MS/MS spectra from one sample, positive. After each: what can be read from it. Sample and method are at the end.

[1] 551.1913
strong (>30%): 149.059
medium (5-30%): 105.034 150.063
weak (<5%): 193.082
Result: Composition C30H31O10+; not identified further. tR 7.1 min.
Assigned peaks: m/z 105.034 C7H5O+; m/z 149.059 C9H9O2+

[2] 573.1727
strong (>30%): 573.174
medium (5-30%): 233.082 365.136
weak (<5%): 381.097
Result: Ion C30H30NaO10+, likely [M+Na]+ of C30H30O10; structure open. Class: Benzene and substituted derivatives. This ion alone may not settle the call. tR 7.2 min.
Assigned peaks: m/z 233.082 C13H13O4+; m/z 573.174 C30H30NaO10+ (precursor)

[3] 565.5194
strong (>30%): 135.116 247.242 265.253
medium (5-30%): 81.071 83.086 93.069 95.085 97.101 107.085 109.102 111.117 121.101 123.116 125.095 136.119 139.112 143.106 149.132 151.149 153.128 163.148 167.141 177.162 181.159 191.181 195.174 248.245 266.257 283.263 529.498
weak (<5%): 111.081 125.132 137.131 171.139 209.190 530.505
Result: Composition C36H69O4+; not identified further. tR 9.0 min.
Assigned peaks: m/z 81.071 C6H9+; m/z 83.086 C6H11+; m/z 93.069 C7H9+; m/z 95.085 C7H11+; m/z 97.101 C7H13+; m/z 107.085 C8H11+; m/z 109.102 C8H13+; m/z 111.081 C7H11O+; m/z 111.117 C8H15+; m/z 121.101 C9H13+; m/z 123.116 C9H15+; m/z 125.095 C8H13O+; m/z 125.132 C9H17+; m/z 135.116 C10H15+; m/z 139.112 C9H15O+; m/z 143.106 C8H15O2+; m/z 149.132 C11H17+; m/z 151.149 C11H19+; m/z 153.128 C10H17O+; m/z 163.148 C12H19+; m/z 171.139 C10H19O2+; m/z 181.159 C12H21O+; m/z 195.174 C13H23O+; m/z 209.190 C14H25O+; m/z 247.242 C18H31+; m/z 265.253 C18H33O+; m/z 283.263 C18H35O2+; m/z 529.498 C36H65O2+

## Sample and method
Sample origin: Homo sapiens
MS platform: maXis
Study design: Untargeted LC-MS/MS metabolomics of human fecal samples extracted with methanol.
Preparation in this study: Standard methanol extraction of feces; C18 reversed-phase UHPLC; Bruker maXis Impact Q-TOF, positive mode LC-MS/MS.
Extract: methanol
Method: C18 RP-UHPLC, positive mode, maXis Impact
Material: feces
Dataset: DDW fecal samples
